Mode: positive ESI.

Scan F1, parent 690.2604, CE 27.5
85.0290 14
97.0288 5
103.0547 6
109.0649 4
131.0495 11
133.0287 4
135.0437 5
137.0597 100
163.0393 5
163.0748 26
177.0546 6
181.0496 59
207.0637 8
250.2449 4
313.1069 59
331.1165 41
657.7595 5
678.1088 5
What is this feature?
Likely formula C30H40O17 ([M+NH4]+, ion C30H44NO17+).
Peak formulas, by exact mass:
- m/z 313.1069 C18H17O5+
- m/z 181.0496 C9H9O4+
- m/z 177.0546 C10H9O3+
- m/z 163.0748 C10H11O2+
- m/z 163.0393 C9H7O3+
- m/z 137.0597 C8H9O2+
- m/z 135.0437 C8H7O2+
- m/z 131.0495 C9H7O+
- m/z 109.0649 C7H9O+
- m/z 103.0547 C8H7+
- m/z 97.0288 C5H5O2+
- m/z 85.0290 C4H5O2+

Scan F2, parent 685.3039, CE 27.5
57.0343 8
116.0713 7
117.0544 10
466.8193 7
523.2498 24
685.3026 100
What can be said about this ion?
Unknown.

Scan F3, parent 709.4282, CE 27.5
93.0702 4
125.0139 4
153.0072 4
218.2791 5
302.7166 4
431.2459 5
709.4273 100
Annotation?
No confident match or formula.

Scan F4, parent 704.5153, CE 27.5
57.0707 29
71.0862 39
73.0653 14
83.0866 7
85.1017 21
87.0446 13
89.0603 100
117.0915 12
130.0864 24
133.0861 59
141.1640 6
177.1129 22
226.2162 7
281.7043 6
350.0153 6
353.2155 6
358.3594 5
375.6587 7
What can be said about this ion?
The ion is C34H74NO13+. Class: Organooxygen compounds.
Peak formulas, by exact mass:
- m/z 226.2162 C14H28NO+
- m/z 177.1129 C8H17O4+
- m/z 141.1640 C10H21+
- m/z 133.0861 C6H13O3+
- m/z 117.0915 C6H13O2+
- m/z 89.0603 C4H9O2+
- m/z 87.0446 C4H7O2+
- m/z 85.1017 C6H13+
- m/z 83.0866 C6H11+
- m/z 73.0653 C4H9O+
- m/z 71.0862 C5H11+
- m/z 57.0707 C4H9+

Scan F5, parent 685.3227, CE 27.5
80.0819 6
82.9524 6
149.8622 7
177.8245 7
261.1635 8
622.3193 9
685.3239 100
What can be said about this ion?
No annotation.

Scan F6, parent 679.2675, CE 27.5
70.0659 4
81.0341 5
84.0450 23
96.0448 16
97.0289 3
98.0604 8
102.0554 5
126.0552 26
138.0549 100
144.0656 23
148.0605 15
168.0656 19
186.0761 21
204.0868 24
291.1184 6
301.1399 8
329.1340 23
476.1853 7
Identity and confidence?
Putatively (NAG)(anNAM)-Ae (C27H42N4O16, [M+H]+): CC(=O)NC1C2OCC(O2)C(OC2OC(CO)C(O)C(O)C2NC(C)=O)C1OC(C)C(=O)NC(C)C(=O)NC(CCC(=O)O)C(=O)O. Class: Organic acids and derivatives / Carboxylic acids and derivatives. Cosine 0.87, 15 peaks.
Peak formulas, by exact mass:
- m/z 301.1399 C13H21N2O6+
- m/z 291.1184 C11H19N2O7+
- m/z 204.0868 C8H14NO5+ HexNAc oxonium
- m/z 186.0761 C8H12NO4+
- m/z 168.0656 C8H10NO3+
- m/z 148.0605 C5H10NO4+
- m/z 144.0656 C6H10NO3+
- m/z 138.0549 C7H8NO2+
- m/z 126.0552 C6H8NO2+
- m/z 102.0554 C4H8NO2+
- m/z 98.0604 C5H8NO+
- m/z 96.0448 C5H6NO+
- m/z 84.0450 C4H6NO+

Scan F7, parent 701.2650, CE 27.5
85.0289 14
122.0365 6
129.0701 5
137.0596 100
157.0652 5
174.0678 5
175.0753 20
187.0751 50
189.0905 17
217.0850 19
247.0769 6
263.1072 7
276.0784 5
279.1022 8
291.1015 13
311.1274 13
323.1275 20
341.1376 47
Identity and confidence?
The ion is C32H45O17+. Class: Lignan glycosides.
Peak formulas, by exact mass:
- m/z 323.1275 C20H19O4+
- m/z 311.1274 C19H19O4+
- m/z 291.1015 C19H15O3+
- m/z 279.1022 C18H15O3+
- m/z 263.1072 C18H15O2+
- m/z 189.0905 C12H13O2+
- m/z 187.0751 C12H11O2+
- m/z 175.0753 C11H11O2+
- m/z 157.0652 C11H9O+
- m/z 137.0596 C8H9O2+
- m/z 129.0701 C10H9+
- m/z 85.0289 C4H5O2+

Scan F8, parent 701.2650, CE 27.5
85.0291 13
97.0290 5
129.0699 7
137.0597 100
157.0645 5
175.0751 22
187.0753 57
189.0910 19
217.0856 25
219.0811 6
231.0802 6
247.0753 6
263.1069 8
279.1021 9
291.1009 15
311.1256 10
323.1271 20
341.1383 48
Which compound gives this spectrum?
The ion is C32H45O17+. Class: Lignan glycosides.
Peak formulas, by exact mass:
- m/z 341.1383 C20H21O5+
- m/z 323.1271 C20H19O4+
- m/z 279.1021 C18H15O3+
- m/z 263.1069 C18H15O2+
- m/z 247.0753 C17H11O2+
- m/z 231.0802 C17H11O+
- m/z 219.0811 C16H11O+
- m/z 217.0856 C13H13O3+
- m/z 189.0910 C12H13O2+
- m/z 187.0753 C12H11O2+
- m/z 175.0751 C11H11O2+
- m/z 157.0645 C11H9O+
- m/z 137.0597 C8H9O2+
- m/z 129.0699 C10H9+
- m/z 97.0290 C5H5O2+
- m/z 85.0291 C4H5O2+

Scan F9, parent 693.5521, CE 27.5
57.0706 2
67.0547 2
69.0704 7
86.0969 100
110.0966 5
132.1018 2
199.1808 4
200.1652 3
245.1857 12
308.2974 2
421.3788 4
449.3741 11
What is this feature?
Likely formula C39H72N4O6 ([M+H]+, ion C39H73N4O6+). Class: Peptidomimetics.
Peak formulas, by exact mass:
- m/z 449.3741 C27H49N2O3+
- m/z 245.1857 C12H25N2O3+
- m/z 199.1808 C11H23N2O+
- m/z 110.0966 C7H12N+
- m/z 86.0969 C5H12N+
- m/z 69.0704 C5H9+

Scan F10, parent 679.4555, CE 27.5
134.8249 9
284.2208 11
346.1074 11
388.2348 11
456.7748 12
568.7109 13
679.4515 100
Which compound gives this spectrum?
No confident match or formula.

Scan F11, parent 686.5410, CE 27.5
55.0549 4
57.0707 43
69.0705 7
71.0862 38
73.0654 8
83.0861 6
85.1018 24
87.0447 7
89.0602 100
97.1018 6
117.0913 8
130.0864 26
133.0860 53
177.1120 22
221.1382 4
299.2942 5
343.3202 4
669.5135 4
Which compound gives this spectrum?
The ion is C35H76NO11+. Class: Organooxygen compounds.
Peak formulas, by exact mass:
- m/z 669.5135 C35H73O11+ (loss of NH3)
- m/z 299.2942 C19H39O2+
- m/z 221.1382 C10H21O5+
- m/z 177.1120 C8H17O4+
- m/z 133.0860 C6H13O3+
- m/z 117.0913 C6H13O2+
- m/z 97.1018 C7H13+
- m/z 89.0602 C4H9O2+
- m/z 87.0447 C4H7O2+
- m/z 85.1018 C6H13+
- m/z 83.0861 C6H11+
- m/z 73.0654 C4H9O+
- m/z 71.0862 C5H11+
- m/z 69.0705 C5H9+
- m/z 57.0707 C4H9+
- m/z 55.0549 C4H7+

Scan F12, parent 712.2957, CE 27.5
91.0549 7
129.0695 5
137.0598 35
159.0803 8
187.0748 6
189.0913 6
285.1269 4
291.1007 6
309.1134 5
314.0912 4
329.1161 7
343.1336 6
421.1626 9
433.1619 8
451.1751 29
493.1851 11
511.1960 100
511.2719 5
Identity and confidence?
No annotation.

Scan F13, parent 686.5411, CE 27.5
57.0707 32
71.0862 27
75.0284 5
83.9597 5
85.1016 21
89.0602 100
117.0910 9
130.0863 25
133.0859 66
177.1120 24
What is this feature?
The ion is C35H76NO11+. Class: Organooxygen compounds.
Peak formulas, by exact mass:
- m/z 177.1120 C8H17O4+
- m/z 133.0859 C6H13O3+
- m/z 117.0910 C6H13O2+
- m/z 89.0602 C4H9O2+
- m/z 85.1016 C6H13+
- m/z 71.0862 C5H11+
- m/z 57.0707 C4H9+

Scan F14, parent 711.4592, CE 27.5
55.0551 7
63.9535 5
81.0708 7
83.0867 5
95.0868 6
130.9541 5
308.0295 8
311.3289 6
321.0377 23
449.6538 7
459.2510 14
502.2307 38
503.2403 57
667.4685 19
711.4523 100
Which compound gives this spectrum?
No annotation.

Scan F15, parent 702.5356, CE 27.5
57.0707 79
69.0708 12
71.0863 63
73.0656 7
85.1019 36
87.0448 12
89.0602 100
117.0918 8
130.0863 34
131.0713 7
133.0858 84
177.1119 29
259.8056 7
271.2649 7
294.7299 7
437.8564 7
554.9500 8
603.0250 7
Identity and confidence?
The ion is C35H76NO12+. Class: Organooxygen compounds.
Peak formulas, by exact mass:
- m/z 177.1119 C8H17O4+
- m/z 133.0858 C6H13O3+
- m/z 131.0713 C6H11O3+
- m/z 117.0918 C6H13O2+
- m/z 89.0602 C4H9O2+
- m/z 87.0448 C4H7O2+
- m/z 85.1019 C6H13+
- m/z 73.0656 C4H9O+
- m/z 71.0863 C5H11+
- m/z 69.0708 C5H9+
- m/z 57.0707 C4H9+

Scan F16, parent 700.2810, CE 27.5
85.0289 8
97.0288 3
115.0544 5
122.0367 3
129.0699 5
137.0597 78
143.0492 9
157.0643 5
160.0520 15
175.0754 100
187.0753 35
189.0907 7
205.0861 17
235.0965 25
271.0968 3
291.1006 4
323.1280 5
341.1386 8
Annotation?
[M+NH4]+ of Pinoresinol diglucoside (C32H42O16); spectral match. COc1cc(C2OCC3C(c4ccc(OC5OC(CO)C(O)C(O)C5O)c(OC)c4)OCC23)ccc1OC1OC(CO)C(O)C(O)C1O Regioisomers cannot be ruled out by MS2. Class: Lignans, neolignans and related compounds > Lignan glycosides.
Peak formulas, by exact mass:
- m/z 341.1386 C20H21O5+
- m/z 323.1280 C20H19O4+
- m/z 271.0968 C16H15O4+
- m/z 235.0965 C13H15O4+
- m/z 205.0861 C12H13O3+
- m/z 189.0907 C12H13O2+
- m/z 187.0753 C12H11O2+
- m/z 175.0754 C11H11O2+
- m/z 160.0520 C10H8O2+•
- m/z 157.0643 C11H9O+
- m/z 143.0492 C10H7O+
- m/z 137.0597 C8H9O2+
- m/z 129.0699 C10H9+
- m/z 115.0544 C9H7+
- m/z 97.0288 C5H5O2+
- m/z 85.0289 C4H5O2+

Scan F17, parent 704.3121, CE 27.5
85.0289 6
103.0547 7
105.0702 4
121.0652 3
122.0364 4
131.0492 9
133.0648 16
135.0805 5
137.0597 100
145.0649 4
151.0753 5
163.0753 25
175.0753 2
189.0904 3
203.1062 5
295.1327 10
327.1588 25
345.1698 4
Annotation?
Likely formula C32H46O16 ([M+NH4]+, ion C32H50NO16+). Class: Lignan glycosides.
Peak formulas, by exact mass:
- m/z 327.1588 C20H23O4+
- m/z 295.1327 C19H19O3+
- m/z 203.1062 C13H15O2+
- m/z 163.0753 C10H11O2+
- m/z 151.0753 C9H11O2+
- m/z 137.0597 C8H9O2+
- m/z 135.0805 C9H11O+
- m/z 133.0648 C9H9O+
- m/z 131.0492 C9H7O+
- m/z 103.0547 C8H7+
- m/z 85.0289 C4H5O2+
Candidates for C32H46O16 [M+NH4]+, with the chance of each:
- Secoisolariciresinol diglucoside, COc1cc(CC(COC2OC(CO)C(O)C(O)C2O)C(COC2OC(CO)C(O)C(O)C2O)Cc2ccc(O)c(OC)c2)ccc1O, p=0.30
- COc1cc(CC(C)(OC2OC(CO)C(O)C(O)C2O)C(C)(Cc2ccc(O)c(OC)c2)OC2OC(CO)C(O)C(O)C2O)ccc1O, p=0.05
- something else, p=0.65

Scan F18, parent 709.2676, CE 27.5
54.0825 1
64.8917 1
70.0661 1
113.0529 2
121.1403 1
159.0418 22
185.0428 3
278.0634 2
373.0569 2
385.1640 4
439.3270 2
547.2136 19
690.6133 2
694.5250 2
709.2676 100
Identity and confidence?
Likely formula C32H46O16 ([M+Na]+, ion C32H46NaO16+). Class: Lignan glycosides.
Peak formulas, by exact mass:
- m/z 709.2676 precursor
- m/z 385.1640 C22H25O6+
- m/z 373.0569 C18H13O9+
- m/z 185.0428 C6H10NaO5+
- m/z 159.0418 C8H8NaO2+
Candidates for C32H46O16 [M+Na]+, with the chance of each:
- COc1cc(CC(CO)C(CO)Cc2ccc(OC3OC(CO)C(O)C(O)C3O)c(OC)c2)ccc1OC1OC(CO)C(O)C(O)C1O (in silico), p=0.16
- Secoisolariciresinol diglucoside, COc1cc(CC(COC2OC(CO)C(O)C(O)C2O)C(COC2OC(CO)C(O)C(O)C2O)Cc2ccc(O)c(OC)c2)ccc1O, p=0.05
- something else, p=0.79

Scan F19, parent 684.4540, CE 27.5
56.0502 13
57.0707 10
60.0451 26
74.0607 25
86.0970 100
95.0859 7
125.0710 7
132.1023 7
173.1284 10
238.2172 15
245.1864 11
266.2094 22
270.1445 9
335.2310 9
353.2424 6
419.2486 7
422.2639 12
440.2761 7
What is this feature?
Likely formula C34H61N5O9 ([M+H]+, ion C34H62N5O9+).
Peak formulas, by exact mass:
- m/z 440.2761 C22H38N3O6+
- m/z 270.1445 C12H20N3O4+
- m/z 245.1864 C12H25N2O3+
- m/z 238.2172 C15H28NO+
- m/z 173.1284 C8H17N2O2+
- m/z 132.1023 C6H14NO2+
- m/z 125.0710 C6H9N2O+
- m/z 95.0859 C7H11+
- m/z 86.0970 C5H12N+
- m/z 74.0607 C3H8NO+
- m/z 60.0451 C2H6NO+
- m/z 57.0707 C4H9+
- m/z 56.0502 C3H6N+
Candidates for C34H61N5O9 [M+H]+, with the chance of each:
- Stephensiolide K, CCCCCCCCCCCC(=O)NC1C(=O)NC(CO)C(=O)NC(CO)C(=O)NC(C(C)CC)C(=O)NC(C(C)CC)C(=O)OC1C, p=0.10
- something else, p=0.90

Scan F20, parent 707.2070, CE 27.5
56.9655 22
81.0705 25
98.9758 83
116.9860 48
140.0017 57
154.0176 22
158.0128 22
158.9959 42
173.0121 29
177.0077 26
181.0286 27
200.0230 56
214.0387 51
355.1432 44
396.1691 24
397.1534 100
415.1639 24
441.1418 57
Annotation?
Not annotated.

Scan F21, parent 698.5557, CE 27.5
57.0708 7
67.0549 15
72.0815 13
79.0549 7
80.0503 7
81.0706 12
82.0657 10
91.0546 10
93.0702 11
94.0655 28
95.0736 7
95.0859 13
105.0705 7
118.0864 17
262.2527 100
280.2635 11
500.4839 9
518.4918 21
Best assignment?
Likely formula C40H75NO8 ([M+H]+, ion C40H76NO8+). Class: Sphingolipids.
Peak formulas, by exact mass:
- m/z 500.4839 C34H62NO+
- m/z 280.2635 C18H34NO+
- m/z 262.2527 C18H32N+
- m/z 118.0864 C5H12NO2+
- m/z 105.0705 C8H9+
- m/z 95.0859 C7H11+
- m/z 94.0655 C6H8N+
- m/z 93.0702 C7H9+
- m/z 91.0546 C7H7+
- m/z 82.0657 C5H8N+
- m/z 81.0706 C6H9+
- m/z 80.0503 C5H6N+
- m/z 79.0549 C6H7+
- m/z 72.0815 C4H10N+
- m/z 67.0549 C5H7+
- m/z 57.0708 C4H9+

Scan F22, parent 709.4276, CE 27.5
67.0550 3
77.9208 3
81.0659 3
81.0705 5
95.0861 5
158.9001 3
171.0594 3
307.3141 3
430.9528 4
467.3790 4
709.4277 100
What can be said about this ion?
Unknown.

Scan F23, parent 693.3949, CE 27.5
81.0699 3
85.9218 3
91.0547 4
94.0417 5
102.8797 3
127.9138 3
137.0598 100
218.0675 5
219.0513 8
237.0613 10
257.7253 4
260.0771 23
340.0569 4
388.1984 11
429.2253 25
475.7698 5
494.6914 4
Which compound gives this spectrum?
Unassigned.

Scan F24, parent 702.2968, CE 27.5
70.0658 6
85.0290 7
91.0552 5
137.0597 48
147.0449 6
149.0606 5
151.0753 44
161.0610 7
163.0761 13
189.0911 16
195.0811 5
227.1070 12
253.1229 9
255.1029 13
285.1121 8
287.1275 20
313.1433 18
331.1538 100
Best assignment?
Likely formula C32H44O16 ([M+NH4]+, ion C32H48NO16+). Class: 2-arylbenzofuran flavonoids.
Peak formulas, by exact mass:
- m/z 331.1538 C19H23O5+
- m/z 313.1433 C19H21O4+
- m/z 287.1275 C17H19O4+
- m/z 285.1121 C17H17O4+
- m/z 253.1229 C17H17O2+
- m/z 227.1070 C15H15O2+
- m/z 195.0811 C14H11O+
- m/z 189.0911 C12H13O2+
- m/z 163.0761 C10H11O2+
- m/z 151.0753 C9H11O2+
- m/z 149.0606 C9H9O2+
- m/z 147.0449 C9H7O2+
- m/z 137.0597 C8H9O2+
- m/z 91.0552 C7H7+
- m/z 85.0290 C4H5O2+

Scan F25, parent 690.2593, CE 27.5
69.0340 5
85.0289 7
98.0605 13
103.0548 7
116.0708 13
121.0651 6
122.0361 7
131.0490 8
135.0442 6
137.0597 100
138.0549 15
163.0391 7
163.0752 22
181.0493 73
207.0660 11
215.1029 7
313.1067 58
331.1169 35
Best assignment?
Likely formula C30H40O17 ([M+NH4]+, ion C30H44NO17+).
Peak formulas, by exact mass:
- m/z 331.1169 C18H19O6+
- m/z 313.1067 C18H17O5+
- m/z 207.0660 C11H11O4+
- m/z 181.0493 C9H9O4+
- m/z 163.0752 C10H11O2+
- m/z 163.0391 C9H7O3+
- m/z 137.0597 C8H9O2+
- m/z 135.0442 C8H7O2+
- m/z 131.0490 C9H7O+
- m/z 121.0651 C8H9O+
- m/z 103.0548 C8H7+
- m/z 85.0289 C4H5O2+
- m/z 69.0340 C4H5O+

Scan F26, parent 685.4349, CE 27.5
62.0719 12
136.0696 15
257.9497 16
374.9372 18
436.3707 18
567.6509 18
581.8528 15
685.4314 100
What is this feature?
Unknown.

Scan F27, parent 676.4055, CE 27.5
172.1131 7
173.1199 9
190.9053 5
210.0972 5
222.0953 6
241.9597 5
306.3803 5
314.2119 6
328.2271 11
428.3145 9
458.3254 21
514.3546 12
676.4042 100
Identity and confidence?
Unassigned.

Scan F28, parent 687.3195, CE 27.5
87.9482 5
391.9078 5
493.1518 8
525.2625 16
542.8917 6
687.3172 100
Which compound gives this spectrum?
Unassigned.

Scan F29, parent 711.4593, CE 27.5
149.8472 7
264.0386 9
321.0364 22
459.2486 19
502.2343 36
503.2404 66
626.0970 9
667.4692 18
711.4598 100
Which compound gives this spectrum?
No confident match or formula.

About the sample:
Study organism: Ginkgo biloba
MS platform: Q Exactive
Project: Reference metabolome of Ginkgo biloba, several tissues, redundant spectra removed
